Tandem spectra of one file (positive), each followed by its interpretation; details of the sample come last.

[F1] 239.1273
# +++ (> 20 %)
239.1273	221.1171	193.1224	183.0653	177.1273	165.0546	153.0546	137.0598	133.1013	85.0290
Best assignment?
The ion is C13H19O4+. tR 12.9 min.
Fragment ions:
- m/z 239.1273 C13H19O4+ precursor
- m/z 221.1171 C13H17O3+
- m/z 193.1224 C12H17O2+
- m/z 183.0653 C9H11O4+
- m/z 177.1273 C12H17O+
- m/z 165.0546 C9H9O3+
- m/z 153.0546 C8H9O3+
- m/z 137.0598 C8H9O2+
- m/z 133.1013 C10H13+
- m/z 85.0290 C4H5O2+

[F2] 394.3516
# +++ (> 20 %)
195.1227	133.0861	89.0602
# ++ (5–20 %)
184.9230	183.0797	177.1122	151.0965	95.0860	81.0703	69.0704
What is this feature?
Ion C21H48NO5+, likely [M+NH4]+ of C21H44O5; structure open. tR 16.4 min.
Fragment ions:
- m/z 195.1227 C8H19O5+
- m/z 151.0965 C6H15O4+
- m/z 95.0860 C7H11+
- m/z 81.0703 C6H9+
- m/z 69.0704 C5H9+
Candidates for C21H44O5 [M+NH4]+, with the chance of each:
- 13% 2-[2-[2-(2-tridecoxyethoxy)ethoxy]ethoxy]ethanol, CCCCCCCCCCCCCOCCOCCOCCOCCO
- 6% 2-[2-[2-(2-tridecan-7-yloxyethoxy)ethoxy]ethoxy]ethanol, CCCCCCC(CCCCCC)OCCOCCOCCOCCO
- 4% CCCCCCCCCCCC(C)OCCOCCOCCOCCO (in silico)
- 77% other

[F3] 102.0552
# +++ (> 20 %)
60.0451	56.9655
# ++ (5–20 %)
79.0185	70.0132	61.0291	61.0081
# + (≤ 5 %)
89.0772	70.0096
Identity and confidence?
The ion is C4H8NO2+. tR 13.1 min.
Fragment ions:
- m/z 61.0291 C2H5O2+
- m/z 60.0451 C2H6NO+

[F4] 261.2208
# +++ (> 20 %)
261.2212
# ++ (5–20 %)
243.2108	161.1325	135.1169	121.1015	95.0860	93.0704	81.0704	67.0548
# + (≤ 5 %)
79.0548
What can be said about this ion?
The ion is C18H29O+. tR 15.2 min.
Fragment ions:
- m/z 261.2212 C18H29O+ precursor
- m/z 243.2108 C18H27+
- m/z 161.1325 C12H17+
- m/z 135.1169 C10H15+
- m/z 121.1015 C9H13+
- m/z 95.0860 C7H11+
- m/z 93.0704 C7H9+
- m/z 81.0704 C6H9+
- m/z 79.0548 C6H7+
- m/z 67.0548 C5H7+

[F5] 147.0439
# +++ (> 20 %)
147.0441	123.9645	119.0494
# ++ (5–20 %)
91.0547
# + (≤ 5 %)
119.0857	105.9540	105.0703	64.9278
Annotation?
The ion is C9H7O2+. tR 13.4 min.
Fragment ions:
- m/z 147.0441 C9H7O2+ precursor
- m/z 119.0494 C8H7O+
- m/z 91.0547 C7H7+

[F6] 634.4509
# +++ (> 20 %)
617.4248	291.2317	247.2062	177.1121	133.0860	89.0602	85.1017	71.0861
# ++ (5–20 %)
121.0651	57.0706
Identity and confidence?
[M+NH4]+ of C33H60O10. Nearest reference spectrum Nonoxynol-9, CCCCCCCCCc1ccc(OCCOCCOCCOCCOCCOCCOCCOCCOCCO)cc1; the fit is partial, so an isomer is as likely. tR 15.7 min.
Fragment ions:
- m/z 291.2317 C19H31O2+
- m/z 247.2062 C17H27O+
- m/z 177.1121 C8H17O4+
- m/z 133.0860 C6H13O3+
- m/z 121.0651 C8H9O+
- m/z 89.0602 C4H9O2+
- m/z 85.1017 C6H13+
- m/z 71.0861 C5H11+
- m/z 57.0706 C4H9+

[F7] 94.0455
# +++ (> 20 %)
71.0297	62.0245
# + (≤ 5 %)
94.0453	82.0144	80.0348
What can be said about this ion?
Not annotated. tR 15.7 min.

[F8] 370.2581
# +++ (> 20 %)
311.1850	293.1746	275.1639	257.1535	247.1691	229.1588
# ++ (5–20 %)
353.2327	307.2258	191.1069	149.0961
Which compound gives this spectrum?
Ion C20H36NO5+, likely [M+NH4]+ of C20H32O5; structure open. tR 14.5 min.
Fragment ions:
- m/z 353.2327 C20H33O5+
- m/z 311.1850 C17H27O5+
- m/z 293.1746 C17H25O4+
- m/z 275.1639 C17H23O3+
- m/z 257.1535 C17H21O2+
- m/z 191.1069 C12H15O2+
- m/z 149.0961 C10H13O+

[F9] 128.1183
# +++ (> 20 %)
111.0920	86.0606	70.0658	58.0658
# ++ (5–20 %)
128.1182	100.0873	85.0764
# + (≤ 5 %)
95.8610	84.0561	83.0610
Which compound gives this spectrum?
The ion is C6H14N3+. tR 15.2 min.
Fragment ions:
- m/z 128.1182 C6H14N3+ precursor
- m/z 111.0920 C6H11N2+
- m/z 100.0873 C4H10N3+
- m/z 85.0764 C4H9N2+
- m/z 84.0561 C3H6N3+
- m/z 70.0658 C4H8N+
- m/z 58.0658 C3H8N+
Candidates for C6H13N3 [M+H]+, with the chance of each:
- 10% 3-(3-aminopropylamino)propanenitrile, N#CCCNCCCN
- 6% (2-methyl-1,4,5,6-tetrahydropyrimidin-6-yl)methanamine, CC1=NCCC(CN)N1
- 84% other

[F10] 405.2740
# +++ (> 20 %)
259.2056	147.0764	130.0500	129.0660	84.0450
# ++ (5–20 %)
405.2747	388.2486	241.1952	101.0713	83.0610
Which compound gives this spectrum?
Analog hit: FA 20:4 amide of glutamine | [M+H]+ | delta -28.0313 | -C2H4. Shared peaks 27, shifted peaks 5. Ion C23H37N2O4+, neutral C23H36N2O4. Reads as C2H4 fewer (chain two carbons shorter). The formula is firmer than the structure. tR 13.3 min.
Fragment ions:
- m/z 405.2747 C23H37N2O4+ precursor
- m/z 259.2056 C18H27O+
- m/z 241.1952 C18H25+
- m/z 147.0764 C5H11N2O3+
- m/z 130.0500 C5H8NO3+
- m/z 129.0660 C5H9N2O2+
- m/z 101.0713 C4H9N2O+
- m/z 84.0450 C4H6NO+
- m/z 83.0610 C4H7N2+

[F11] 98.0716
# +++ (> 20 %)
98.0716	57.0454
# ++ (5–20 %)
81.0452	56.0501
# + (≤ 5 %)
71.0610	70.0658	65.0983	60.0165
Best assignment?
The ion is C4H8N3+. tR 15.9 min.
Fragment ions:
- m/z 98.0716 C4H8N3+ precursor
- m/z 81.0452 C4H5N2+
- m/z 71.0610 C3H7N2+
- m/z 57.0454 C2H5N2+
- m/z 56.0501 C3H6N+

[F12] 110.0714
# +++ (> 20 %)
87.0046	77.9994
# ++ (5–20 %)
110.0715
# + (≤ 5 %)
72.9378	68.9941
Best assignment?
Not annotated. tR 14.4 min.

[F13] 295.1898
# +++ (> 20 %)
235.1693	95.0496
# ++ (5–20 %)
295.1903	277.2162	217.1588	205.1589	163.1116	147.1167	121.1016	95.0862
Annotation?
The ion is C17H27O4+. tR 13.5 min.
Fragment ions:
- m/z 295.1903 C17H27O4+ precursor
- m/z 235.1693 C15H23O2+
- m/z 217.1588 C15H21O+
- m/z 205.1589 C14H21O+
- m/z 163.1116 C11H15O+
- m/z 147.1167 C11H15+
- m/z 121.1016 C9H13+
- m/z 95.0862 C7H11+
- m/z 95.0496 C6H7O+

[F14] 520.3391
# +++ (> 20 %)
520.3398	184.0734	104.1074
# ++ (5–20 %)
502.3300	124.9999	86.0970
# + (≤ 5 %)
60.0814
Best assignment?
[M+H]+ of LPC 18:2, C26H50NO7P (rule-based lipid annotation). tR 14.2 min.
Fragment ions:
- m/z 520.3398 C26H51NO7P+ precursor
- m/z 502.3300 C26H49NO6P+
- m/z 184.0734 C5H15NO4P+
- m/z 124.9999 C2H6O4P+
- m/z 104.1074 C5H14NO+
- m/z 86.0970 C5H12N+

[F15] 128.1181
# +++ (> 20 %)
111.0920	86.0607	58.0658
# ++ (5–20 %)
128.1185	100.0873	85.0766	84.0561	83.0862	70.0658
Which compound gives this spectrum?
The ion is C6H14N3+. tR 14.8 min.
Fragment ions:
- m/z 128.1185 C6H14N3+ precursor
- m/z 111.0920 C6H11N2+
- m/z 100.0873 C4H10N3+
- m/z 85.0766 C4H9N2+
- m/z 84.0561 C3H6N3+
- m/z 70.0658 C4H8N+
- m/z 58.0658 C3H8N+
Candidates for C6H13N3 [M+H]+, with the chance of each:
- 10% 3-(3-aminopropylamino)propanenitrile, N#CCCNCCCN
- 6% (2-methyl-1,4,5,6-tetrahydropyrimidin-6-yl)methanamine, CC1=NCCC(CN)N1
- 84% other

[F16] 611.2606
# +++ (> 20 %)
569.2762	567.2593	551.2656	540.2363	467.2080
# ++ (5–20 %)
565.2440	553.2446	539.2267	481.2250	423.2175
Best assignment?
No annotation. tR 15.1 min.

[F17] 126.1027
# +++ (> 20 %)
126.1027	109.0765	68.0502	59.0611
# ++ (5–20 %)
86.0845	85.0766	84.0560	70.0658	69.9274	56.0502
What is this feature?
The ion is C6H12N3+. tR 15.5 min.
Fragment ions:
- m/z 126.1027 C6H12N3+ precursor
- m/z 109.0765 C6H9N2+
- m/z 85.0766 C4H9N2+
- m/z 84.0560 C3H6N3+
- m/z 70.0658 C4H8N+
- m/z 68.0502 C4H6N+
- m/z 59.0611 C2H7N2+
- m/z 56.0502 C3H6N+

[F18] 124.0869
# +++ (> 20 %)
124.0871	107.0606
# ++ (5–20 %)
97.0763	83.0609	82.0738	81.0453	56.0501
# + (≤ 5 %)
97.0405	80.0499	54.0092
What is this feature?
The ion is C6H10N3+. tR 15.9 min.
Fragment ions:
- m/z 124.0871 C6H10N3+ precursor
- m/z 107.0606 C6H7N2+
- m/z 97.0763 C5H9N2+
- m/z 83.0609 C4H7N2+
- m/z 81.0453 C4H5N2+
- m/z 80.0499 C5H6N+
- m/z 56.0501 C3H6N+

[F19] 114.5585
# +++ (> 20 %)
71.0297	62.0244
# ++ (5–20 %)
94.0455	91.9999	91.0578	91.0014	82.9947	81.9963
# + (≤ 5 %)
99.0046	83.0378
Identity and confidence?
No confident match or formula. tR 13.7 min.

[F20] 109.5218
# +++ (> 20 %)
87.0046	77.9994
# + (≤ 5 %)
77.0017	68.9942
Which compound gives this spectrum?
No annotation. tR 13.0 min.

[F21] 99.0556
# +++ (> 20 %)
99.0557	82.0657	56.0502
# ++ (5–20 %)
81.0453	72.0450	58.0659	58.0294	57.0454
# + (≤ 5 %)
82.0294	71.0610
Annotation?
The ion is C4H7N2O+. tR 16.3 min.
Fragment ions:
- m/z 99.0557 C4H7N2O+ precursor
- m/z 82.0294 C4H4NO+
- m/z 81.0453 C4H5N2+
- m/z 72.0450 C3H6NO+
- m/z 71.0610 C3H7N2+
- m/z 58.0294 C2H4NO+
- m/z 57.0454 C2H5N2+
- m/z 56.0502 C3H6N+

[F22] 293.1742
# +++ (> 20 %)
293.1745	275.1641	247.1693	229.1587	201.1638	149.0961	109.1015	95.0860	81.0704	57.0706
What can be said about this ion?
The ion is C17H25O4+. tR 14.5 min.
Fragment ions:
- m/z 293.1745 C17H25O4+ precursor
- m/z 275.1641 C17H23O3+
- m/z 247.1693 C16H23O2+
- m/z 229.1587 C16H21O+
- m/z 201.1638 C15H21+
- m/z 149.0961 C10H13O+
- m/z 109.1015 C8H13+
- m/z 95.0860 C7H11+
- m/z 81.0704 C6H9+
- m/z 57.0706 C4H9+

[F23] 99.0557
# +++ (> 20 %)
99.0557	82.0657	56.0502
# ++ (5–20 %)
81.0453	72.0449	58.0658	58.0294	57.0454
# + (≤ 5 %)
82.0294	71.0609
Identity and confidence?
The ion is C4H7N2O+. tR 15.9 min.
Fragment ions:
- m/z 99.0557 C4H7N2O+ precursor
- m/z 82.0294 C4H4NO+
- m/z 81.0453 C4H5N2+
- m/z 72.0449 C3H6NO+
- m/z 71.0609 C3H7N2+
- m/z 58.0294 C2H4NO+
- m/z 57.0454 C2H5N2+
- m/z 56.0502 C3H6N+

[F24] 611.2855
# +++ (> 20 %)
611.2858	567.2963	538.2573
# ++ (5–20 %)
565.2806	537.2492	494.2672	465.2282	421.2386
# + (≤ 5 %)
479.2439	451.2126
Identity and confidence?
Ion C35H39N4O6+, likely [M+H]+ of C35H38N4O6; structure open. tR 14.8 min.
Fragment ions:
- m/z 611.2858 C35H39N4O6+ precursor
- m/z 567.2963 C34H39N4O4+
- m/z 565.2806 C34H37N4O4+
- m/z 538.2573 C32H34N4O4+•
- m/z 537.2492 C32H33N4O4+
Candidates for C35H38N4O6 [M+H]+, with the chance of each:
- 6% CCC1=C(C)C2=NC1=CC1=NC(=C(CC(=O)OC)C3=NC(=CC4=NC(=C2)C(CC)=C4C)C(C)C3CCC(=O)O)C(C(=O)O)=C1C (in silico)
- 6% CCC1c2cc3[nH]c4c(c3C)C(=O)C(C(=O)O)c4c3nc(cc4[nH]c(cc(n2)C1C)c(C(C)=O)c4C)C(C)C3CCC(=O)OC
- 88% other

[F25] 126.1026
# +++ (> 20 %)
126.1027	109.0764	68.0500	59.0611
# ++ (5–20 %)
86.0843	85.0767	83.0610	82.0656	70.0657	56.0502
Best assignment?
The ion is C6H12N3+. tR 15.9 min.
Fragment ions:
- m/z 126.1027 C6H12N3+ precursor
- m/z 109.0764 C6H9N2+
- m/z 85.0767 C4H9N2+
- m/z 83.0610 C4H7N2+
- m/z 82.0656 C5H8N+
- m/z 70.0657 C4H8N+
- m/z 68.0500 C4H6N+
- m/z 59.0611 C2H7N2+
- m/z 56.0502 C3H6N+

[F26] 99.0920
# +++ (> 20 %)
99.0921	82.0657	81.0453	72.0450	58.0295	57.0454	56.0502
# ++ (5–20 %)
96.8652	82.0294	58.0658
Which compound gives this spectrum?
The ion is C5H11N2+. tR 16.1 min.
Fragment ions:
- m/z 99.0921 C5H11N2+ precursor
- m/z 82.0657 C5H8N+
- m/z 58.0658 C3H8N+
- m/z 57.0454 C2H5N2+
- m/z 56.0502 C3H6N+

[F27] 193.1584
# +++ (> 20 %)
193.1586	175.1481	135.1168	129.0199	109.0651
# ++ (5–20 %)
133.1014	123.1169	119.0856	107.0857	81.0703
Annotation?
The ion is C13H21O+. tR 14.3 min.
Fragment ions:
- m/z 193.1586 C13H21O+ precursor
- m/z 175.1481 C13H19+
- m/z 135.1168 C10H15+
- m/z 133.1014 C10H13+
- m/z 123.1169 C9H15+
- m/z 119.0856 C9H11+
- m/z 109.0651 C7H9O+
- m/z 107.0857 C8H11+
- m/z 81.0703 C6H9+
Candidates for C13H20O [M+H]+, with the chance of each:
- 39% Ionone, CC(=O)C=CC1C(C)=CCCC1(C)C
- 10% pseudoionone, CC(=O)C=CC=C(C)CCC=C(C)C
- 4% 7-methyl-4-propan-2-yl-1,3,3a,4,5,7a-hexahydroinden-2-one, CC1=CCC(C(C)C)C2CC(=O)CC12
- 47% other

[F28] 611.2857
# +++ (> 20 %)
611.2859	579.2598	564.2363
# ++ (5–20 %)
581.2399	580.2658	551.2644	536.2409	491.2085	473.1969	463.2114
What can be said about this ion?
Ion C35H39N4O6+, likely [M+H]+ of C35H38N4O6; structure open. tR 15.8 min.
Fragment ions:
- m/z 611.2859 C35H39N4O6+ precursor
- m/z 581.2399 C33H33N4O6+
- m/z 579.2598 C34H35N4O5+
- m/z 564.2363 C33H32N4O5+•
- m/z 491.2085 C30H27N4O3+
- m/z 473.1969 C29H29O6+
Candidates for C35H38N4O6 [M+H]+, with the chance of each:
- 6% CCC1c2cc3[nH]c4c(c3C)C(=O)C(C(=O)OC)c4c3nc(cc4[nH]c(cc(n2)C1C)c(C(C)=O)c4C)C(C)C3CCC(=O)O
- 5% C=Cc1c2[nH]c(c1C)C=C1NC(C3=c4[nH]c(c(C)c4C(=O)C3C(=O)OC)=Cc3[nH]c(c(=CO)c3CC)=C2)C(CCC(=O)O)C1C
- 89% other

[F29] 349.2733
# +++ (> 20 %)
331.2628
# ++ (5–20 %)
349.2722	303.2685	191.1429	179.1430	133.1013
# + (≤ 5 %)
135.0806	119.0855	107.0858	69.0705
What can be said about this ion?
The ion is C22H37O3+. tR 13.9 min.
Fragment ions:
- m/z 349.2722 C22H37O3+ precursor
- m/z 331.2628 C22H35O2+
- m/z 303.2685 C21H35O+
- m/z 191.1429 C13H19O+
- m/z 179.1430 C12H19O+
- m/z 133.1013 C10H13+

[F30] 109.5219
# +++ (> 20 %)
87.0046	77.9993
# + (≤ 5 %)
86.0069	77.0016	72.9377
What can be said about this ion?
Not annotated. tR 14.1 min.

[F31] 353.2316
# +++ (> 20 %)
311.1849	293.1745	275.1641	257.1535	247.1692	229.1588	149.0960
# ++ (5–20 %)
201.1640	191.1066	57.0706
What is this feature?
The ion is C20H33O5+. tR 14.5 min.
Fragment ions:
- m/z 311.1849 C17H27O5+
- m/z 293.1745 C17H25O4+
- m/z 275.1641 C17H23O3+
- m/z 257.1535 C17H21O2+
- m/z 247.1692 C16H23O2+
- m/z 201.1640 C15H21+
- m/z 191.1066 C12H15O2+
- m/z 149.0960 C10H13O+
- m/z 57.0706 C4H9+

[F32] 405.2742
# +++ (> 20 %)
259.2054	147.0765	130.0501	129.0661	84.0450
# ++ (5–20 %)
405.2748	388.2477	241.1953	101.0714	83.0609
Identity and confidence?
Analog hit: FA 20:4 amide of glutamine | [M+H]+ | delta -28.0313 | -C2H4. 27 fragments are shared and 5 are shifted. Ion C23H37N2O4+, neutral C23H36N2O4. Suggests C2H4 fewer (chain two carbons shorter). The scaffold is a hypothesis. tR 13.8 min.
Fragment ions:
- m/z 405.2748 C23H37N2O4+ precursor
- m/z 259.2054 C18H27O+
- m/z 241.1953 C18H25+
- m/z 147.0765 C5H11N2O3+
- m/z 130.0501 C5H8NO3+
- m/z 129.0661 C5H9N2O2+
- m/z 101.0714 C4H9N2O+
- m/z 84.0450 C4H6NO+
- m/z 83.0609 C4H7N2+

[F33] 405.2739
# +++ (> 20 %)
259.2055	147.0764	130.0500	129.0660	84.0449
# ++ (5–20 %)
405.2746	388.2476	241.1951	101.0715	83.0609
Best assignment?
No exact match. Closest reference: FA 20:3 amide of glutamine ([M+H]+ 435.3217), shifted by -30.0470 (-C2H6). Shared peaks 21, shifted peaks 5. Ion C23H37N2O4+, neutral C23H36N2O4. The link is tentative. tR 15.7 min.
Fragment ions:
- m/z 405.2746 C23H37N2O4+ precursor
- m/z 259.2055 C18H27O+
- m/z 241.1951 C18H25+
- m/z 147.0764 C5H11N2O3+
- m/z 130.0500 C5H8NO3+
- m/z 129.0660 C5H9N2O2+
- m/z 101.0715 C4H9N2O+
- m/z 84.0449 C4H6NO+
- m/z 83.0609 C4H7N2+

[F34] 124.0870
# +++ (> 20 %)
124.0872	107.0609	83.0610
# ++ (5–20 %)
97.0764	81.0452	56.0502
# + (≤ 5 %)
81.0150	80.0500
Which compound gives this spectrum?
The ion is C6H10N3+. tR 15.5 min.
Fragment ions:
- m/z 124.0872 C6H10N3+ precursor
- m/z 107.0609 C6H7N2+
- m/z 97.0764 C5H9N2+
- m/z 83.0610 C4H7N2+
- m/z 81.0452 C4H5N2+
- m/z 80.0500 C5H6N+
- m/z 56.0502 C3H6N+

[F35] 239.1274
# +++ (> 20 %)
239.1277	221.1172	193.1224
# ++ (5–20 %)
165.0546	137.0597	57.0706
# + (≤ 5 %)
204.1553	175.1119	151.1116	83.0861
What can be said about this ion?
The ion is C13H19O4+. tR 13.3 min.
Fragment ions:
- m/z 239.1277 C13H19O4+ precursor
- m/z 221.1172 C13H17O3+
- m/z 193.1224 C12H17O2+
- m/z 165.0546 C9H9O3+
- m/z 137.0597 C8H9O2+
- m/z 57.0706 C4H9+

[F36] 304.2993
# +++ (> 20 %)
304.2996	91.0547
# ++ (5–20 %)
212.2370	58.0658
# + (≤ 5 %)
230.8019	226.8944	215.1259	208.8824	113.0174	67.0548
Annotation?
[M]+ of C21H38N: Benzododecinium, CCCCCCCCCCCC[N+](C)(C)Cc1ccccc1, or an isomer much like it. tR 13.8 min.
Fragment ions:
- m/z 304.2996 C21H38N+ precursor
- m/z 212.2370 C14H30N+
- m/z 91.0547 C7H7+
- m/z 67.0548 C5H7+
- m/z 58.0658 C3H8N+
Candidates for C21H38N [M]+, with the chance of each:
- 96% Benzododecinium, CCCCCCCCCCCC[N+](C)(C)Cc1ccccc1
- 4% other

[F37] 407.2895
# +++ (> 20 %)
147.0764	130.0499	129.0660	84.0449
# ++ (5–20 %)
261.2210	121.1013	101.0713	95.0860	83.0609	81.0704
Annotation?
[M+H]+ of FA 18:3 amide of glutamine, C23H38N2O4; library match, given at the level the spectrum supports. tR 16.3 min.
Fragment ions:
- m/z 261.2210 C18H29O+
- m/z 147.0764 C5H11N2O3+
- m/z 130.0499 C5H8NO3+
- m/z 129.0660 C5H9N2O2+
- m/z 121.1013 C9H13+
- m/z 101.0713 C4H9N2O+
- m/z 95.0860 C7H11+
- m/z 84.0449 C4H6NO+
- m/z 83.0609 C4H7N2+
- m/z 81.0704 C6H9+

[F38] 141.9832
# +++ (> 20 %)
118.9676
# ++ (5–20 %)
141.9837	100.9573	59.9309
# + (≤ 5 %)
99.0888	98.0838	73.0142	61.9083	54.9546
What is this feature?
Unassigned. tR 13.6 min.

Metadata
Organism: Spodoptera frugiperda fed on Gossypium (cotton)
Instrument: Q Exactive
Preparation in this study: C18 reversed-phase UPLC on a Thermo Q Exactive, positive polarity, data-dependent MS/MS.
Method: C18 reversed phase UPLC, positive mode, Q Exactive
Material: larval faeces
Title: Massive Cotton pos gutcontent faeces
